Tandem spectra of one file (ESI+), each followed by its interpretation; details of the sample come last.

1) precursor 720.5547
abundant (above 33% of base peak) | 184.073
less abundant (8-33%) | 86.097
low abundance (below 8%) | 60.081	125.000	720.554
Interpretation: Level 3: PC 31:0 | C39H78NO8P | [M+H]+. Only the total of carbons and double bonds is known. Collision energy 30.
Annotated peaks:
m/z 86.097 C5H12N+
m/z 125.000 C2H6O4P+
m/z 184.073 C5H15NO4P+
m/z 720.554 precursor

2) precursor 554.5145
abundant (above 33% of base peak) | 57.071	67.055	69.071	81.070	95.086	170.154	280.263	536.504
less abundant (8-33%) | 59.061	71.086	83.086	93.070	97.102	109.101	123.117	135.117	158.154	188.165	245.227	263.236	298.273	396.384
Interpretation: Composition C34H68NO4+; not identified further. Confidence 0.93. Collision energy 30.
Annotated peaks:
m/z 57.071 C4H9+
m/z 67.055 C5H7+
m/z 69.071 C5H9+
m/z 71.086 C5H11+
m/z 81.070 C6H9+
m/z 83.086 C6H11+
m/z 93.070 C7H9+
m/z 95.086 C7H11+
m/z 97.102 C7H13+
m/z 109.101 C8H13+
m/z 123.117 C9H15+
m/z 135.117 C10H15+
m/z 158.154 C9H20NO+
m/z 170.154 C10H20NO+
m/z 188.165 C10H22NO2+
m/z 245.227 C18H29+
m/z 396.384 C25H50NO2+
m/z 536.504 C34H66NO3+

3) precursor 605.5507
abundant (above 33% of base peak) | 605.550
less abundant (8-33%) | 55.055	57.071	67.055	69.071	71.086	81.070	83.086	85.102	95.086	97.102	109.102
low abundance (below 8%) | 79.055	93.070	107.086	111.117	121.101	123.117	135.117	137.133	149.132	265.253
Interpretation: C39H73O4+; most likely C39H74O5 as [M+H-H2O]+. No structure assigned. Confidence 0.95. Collision energy 30.
Annotated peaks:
m/z 55.055 C4H7+
m/z 57.071 C4H9+
m/z 67.055 C5H7+
m/z 69.071 C5H9+
m/z 71.086 C5H11+
m/z 79.055 C6H7+
m/z 81.070 C6H9+
m/z 83.086 C6H11+
m/z 85.102 C6H13+
m/z 93.070 C7H9+
m/z 95.086 C7H11+
m/z 97.102 C7H13+
m/z 107.086 C8H11+
m/z 109.102 C8H13+
m/z 111.117 C8H15+
m/z 121.101 C9H13+
m/z 123.117 C9H15+
m/z 135.117 C10H15+
m/z 137.133 C10H17+
m/z 149.132 C11H17+
m/z 265.253 C18H33O+
m/z 605.550 precursor
